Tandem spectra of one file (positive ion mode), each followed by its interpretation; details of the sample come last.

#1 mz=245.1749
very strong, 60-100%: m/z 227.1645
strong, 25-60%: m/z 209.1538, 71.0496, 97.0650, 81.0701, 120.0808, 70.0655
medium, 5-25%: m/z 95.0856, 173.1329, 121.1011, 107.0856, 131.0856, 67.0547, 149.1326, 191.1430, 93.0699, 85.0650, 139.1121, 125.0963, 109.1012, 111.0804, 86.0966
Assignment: Formula only (level 4): C13H24O4, [M+H]+. Observed at 487 s.
Peaks:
227.1645 C13H23O3+ loss of H2O
209.1538 C13H21O2+ loss of 2 H2O
191.1430 C13H19O+ loss of 3 H2O
173.1329 C13H17+ loss of H8O4
149.1326 C11H17+ loss of C2H8O4
139.1121 C9H15O+
131.0856 C10H11+
125.0963 C8H13O+
121.1011 C9H13+
111.0804 C7H11O+
109.1012 C8H13+
107.0856 C8H11+
97.0650 C6H9O+
95.0856 C7H11+
93.0699 C7H9+
85.0650 C5H9O+
81.0701 C6H9+
71.0496 C4H7O+
67.0547 C5H7+

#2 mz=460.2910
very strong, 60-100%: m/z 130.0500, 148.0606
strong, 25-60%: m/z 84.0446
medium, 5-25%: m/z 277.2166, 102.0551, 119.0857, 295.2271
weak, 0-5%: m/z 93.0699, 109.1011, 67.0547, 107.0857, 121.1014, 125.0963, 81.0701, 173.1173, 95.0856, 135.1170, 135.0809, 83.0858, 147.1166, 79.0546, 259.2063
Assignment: C23H42NO8+; most likely C23H41NO8 as [M+H]+. No structure assigned. Likely class: Carboxylic acids and derivatives. (p = 0.95). Observed at 481 s.
Peaks:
295.2271 C18H31O3+
277.2166 C18H29O2+
148.0606 C5H10NO4+
130.0500 C5H8NO3+
119.0857 C9H11+
102.0551 C4H8NO2+
93.0699 C7H9+
84.0446 C4H6NO+

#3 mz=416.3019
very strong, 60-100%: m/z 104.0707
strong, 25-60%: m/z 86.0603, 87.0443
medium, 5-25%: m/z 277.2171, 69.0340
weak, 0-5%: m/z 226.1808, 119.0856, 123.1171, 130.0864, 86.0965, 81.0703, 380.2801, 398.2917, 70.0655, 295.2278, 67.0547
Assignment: C22H42NO6+; most likely C22H41NO6 as [M+H]+. No structure assigned. (p = 0.74). Observed at 444 s.
Peaks:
226.1808 C13H24NO2+
104.0707 C4H10NO2+
87.0443 C4H7O2+
86.0603 C4H8NO+
69.0340 C4H5O+

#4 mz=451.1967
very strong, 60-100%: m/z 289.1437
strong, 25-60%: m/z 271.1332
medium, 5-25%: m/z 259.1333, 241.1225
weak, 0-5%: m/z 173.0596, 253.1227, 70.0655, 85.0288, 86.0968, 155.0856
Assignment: C23H31O9+; most likely C23H30O9 as [M+H]+. No structure assigned. (p = 0.86). Observed at 447 s.
Peaks:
289.1437 C17H21O4+
271.1332 C17H19O3+
259.1333 C16H19O3+
241.1225 C16H17O2+
173.0596 C11H9O2+

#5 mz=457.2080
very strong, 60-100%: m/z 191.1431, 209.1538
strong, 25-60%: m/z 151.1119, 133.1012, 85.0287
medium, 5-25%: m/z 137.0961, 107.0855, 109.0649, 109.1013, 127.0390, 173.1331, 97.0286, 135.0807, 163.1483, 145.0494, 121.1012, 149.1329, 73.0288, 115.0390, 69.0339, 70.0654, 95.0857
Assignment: Composition C22H33O10+; not identified further. (p = 0.95). Observed at 438 s.
Peaks:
209.1538 C13H21O2+
191.1431 C13H19O+
173.1331 C13H17+
163.1483 C12H19+
151.1119 C10H15O+
149.1329 C11H17+
145.0494 C6H9O4+
137.0961 C9H13O+
135.0807 C9H11O+
133.1012 C10H13+
127.0390 C6H7O3+
121.1012 C9H13+
115.0390 C5H7O3+
109.1013 C8H13+
109.0649 C7H9O+
107.0855 C8H11+
97.0286 C5H5O2+
95.0857 C7H11+
85.0287 C4H5O2+
73.0288 C3H5O2+
69.0339 C4H5O+

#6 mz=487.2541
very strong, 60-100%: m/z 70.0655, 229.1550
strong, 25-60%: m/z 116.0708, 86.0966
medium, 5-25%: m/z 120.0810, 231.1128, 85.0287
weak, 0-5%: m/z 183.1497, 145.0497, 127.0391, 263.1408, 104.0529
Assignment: Composition C25H35N4O6+; not identified further. (p = 0.99). Observed at 463 s.
Peaks:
231.1128 C13H15N2O2+
229.1550 C11H21N2O3+
120.0810 C8H10N+
116.0708 C5H10NO2+
86.0966 C5H12N+
85.0287 C4H5O2+
70.0655 C4H8N+

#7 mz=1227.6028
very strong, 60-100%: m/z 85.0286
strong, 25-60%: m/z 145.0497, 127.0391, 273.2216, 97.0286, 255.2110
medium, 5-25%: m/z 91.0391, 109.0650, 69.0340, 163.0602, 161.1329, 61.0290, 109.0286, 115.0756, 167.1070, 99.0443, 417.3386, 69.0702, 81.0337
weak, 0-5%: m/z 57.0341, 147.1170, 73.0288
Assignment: Composition C57H95O28+; not identified further. Likely class: Steroids and steroid derivatives. (p = 0.97). Observed at 432 s.
Peaks:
273.2216 C19H29O+
255.2110 C19H27+
167.1070 C10H15O2+
163.0602 C6H11O5+
161.1329 C12H17+
147.1170 C11H15+
145.0497 C6H9O4+
127.0391 C6H7O3+
115.0756 C6H11O2+
109.0650 C7H9O+
109.0286 C6H5O2+
99.0443 C5H7O2+
97.0286 C5H5O2+
91.0391 C3H7O3+
85.0286 C4H5O2+
81.0337 C5H5O+
69.0702 C5H9+
69.0340 C4H5O+
61.0290 C2H5O2+
57.0341 C3H5O+

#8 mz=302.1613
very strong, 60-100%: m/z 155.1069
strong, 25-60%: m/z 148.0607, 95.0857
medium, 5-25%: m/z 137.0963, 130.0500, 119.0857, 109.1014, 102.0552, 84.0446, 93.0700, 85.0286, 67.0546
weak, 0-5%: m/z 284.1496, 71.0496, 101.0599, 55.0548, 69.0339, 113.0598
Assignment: C14H24NO6+; most likely C14H23NO6 as [M+H]+. No structure assigned. Likely class: Carboxylic acids and derivatives. (p = 0.92). Observed at 447 s.
Peaks:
155.1069 C9H15O2+
148.0607 C5H10NO4+
137.0963 C9H13O+
130.0500 C5H8NO3+
119.0857 C9H11+
109.1014 C8H13+
102.0552 C4H8NO2+
95.0857 C7H11+
93.0700 C7H9+
85.0286 C4H5O2+
84.0446 C4H6NO+
67.0546 C5H7+

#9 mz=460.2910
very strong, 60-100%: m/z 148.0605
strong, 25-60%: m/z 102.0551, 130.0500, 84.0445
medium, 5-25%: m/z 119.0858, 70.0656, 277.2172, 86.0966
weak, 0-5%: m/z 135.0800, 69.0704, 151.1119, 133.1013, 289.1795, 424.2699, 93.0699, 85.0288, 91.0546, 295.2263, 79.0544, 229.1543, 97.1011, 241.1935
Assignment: C23H42NO8+; most likely C23H41NO8 as [M+H]+. No structure assigned. Likely class: Carboxylic acids and derivatives. (p = 0.91). Observed at 439 s.
Peaks:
277.2172 C18H29O2+
148.0605 C5H10NO4+
130.0500 C5H8NO3+
119.0858 C9H11+
102.0551 C4H8NO2+
86.0966 C5H12N+
84.0445 C4H6NO+
70.0656 C4H8N+

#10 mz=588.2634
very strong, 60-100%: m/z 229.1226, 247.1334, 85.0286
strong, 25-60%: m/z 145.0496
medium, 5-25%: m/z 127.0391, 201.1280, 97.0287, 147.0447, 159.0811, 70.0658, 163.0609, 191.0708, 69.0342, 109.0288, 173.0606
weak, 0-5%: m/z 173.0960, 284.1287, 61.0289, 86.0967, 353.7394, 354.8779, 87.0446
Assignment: C27H42NO13+; most likely C27H38O13 as [M+NH4]+. No structure assigned. (p = 0.99). Observed at 472 s.
Peaks:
284.1287 C17H18NO3+
247.1334 C15H19O3+
229.1226 C15H17O2+
201.1280 C14H17O+
191.0708 C11H11O3+
173.0960 C12H13O+
173.0606 C11H9O2+
163.0609 C6H11O5+
159.0811 C11H11O+
147.0447 C9H7O2+
145.0496 C6H9O4+
127.0391 C6H7O3+
109.0288 C6H5O2+
97.0287 C5H5O2+
85.0286 C4H5O2+
69.0342 C4H5O+

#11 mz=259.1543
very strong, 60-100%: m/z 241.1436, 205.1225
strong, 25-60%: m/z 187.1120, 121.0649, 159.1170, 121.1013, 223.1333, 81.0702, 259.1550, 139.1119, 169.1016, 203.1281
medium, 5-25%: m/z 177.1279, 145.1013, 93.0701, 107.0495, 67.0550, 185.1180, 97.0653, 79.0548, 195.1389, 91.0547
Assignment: C13H23O5+; most likely C13H22O5 as [M+H]+. No structure assigned. (p = 0.98). Observed at 443 s.
Chance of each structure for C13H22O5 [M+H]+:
O=C(O)CCCCCCCCC(=O)CCC(=O)O (in silico) (12%)
7-oxotridecanedioic acid, O=C(O)CCCCCC(=O)CCCCCC(=O)O (4%)
not listed (84%)
Peaks:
259.1550 precursor
241.1436 C13H21O4+ loss of H2O
223.1333 C13H19O3+ loss of 2 H2O
205.1225 C13H17O2+ loss of 3 H2O
203.1281 C10H19O4+ loss of C3H4O
195.1389 C12H19O2+ loss of CH2O2 + H2O
187.1120 C13H15O+ loss of H8O4
185.1180 C10H17O3+ loss of C3H6O2
177.1279 C12H17O+ loss of CH6O4
169.1016 C13H13+ loss of H10O5
159.1170 C12H15+
145.1013 C11H13+
139.1119 C9H15O+
121.1013 C9H13+
121.0649 C8H9O+
107.0495 C7H7O+
97.0653 C6H9O+
93.0701 C7H9+
91.0547 C7H7+
81.0702 C6H9+
79.0548 C6H7+
67.0550 C5H7+

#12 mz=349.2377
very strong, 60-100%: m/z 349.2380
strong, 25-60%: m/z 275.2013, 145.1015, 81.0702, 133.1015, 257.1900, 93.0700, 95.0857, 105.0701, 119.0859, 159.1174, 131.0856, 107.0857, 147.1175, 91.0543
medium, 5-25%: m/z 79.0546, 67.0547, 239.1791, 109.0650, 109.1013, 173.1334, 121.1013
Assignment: Composition C21H33O4+; not identified further. (p = 1.00). Observed at 493 s.
Peaks:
349.2380 precursor
275.2013 C18H27O2+ loss of C3H6O2
257.1900 C18H25O+ loss of C3H8O3
239.1791 C18H23+
173.1334 C13H17+
159.1174 C12H15+
147.1175 C11H15+
145.1015 C11H13+
133.1015 C10H13+
131.0856 C10H11+
121.1013 C9H13+
119.0859 C9H11+
109.1013 C8H13+
109.0650 C7H9O+
107.0857 C8H11+
105.0701 C8H9+
95.0857 C7H11+
93.0700 C7H9+
91.0543 C7H7+
81.0702 C6H9+
79.0546 C6H7+
67.0547 C5H7+

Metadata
Source given for the study: 818|Bacteroides thetaiotaomicron
Instrument: Q Exactive
Sample: extract: C18 SPE, methanol-water (1:1); medium: PSB; time: 72 h; treatment: Tomato extract; method: C18 reverse phase, positive mode, Q Exactive
Data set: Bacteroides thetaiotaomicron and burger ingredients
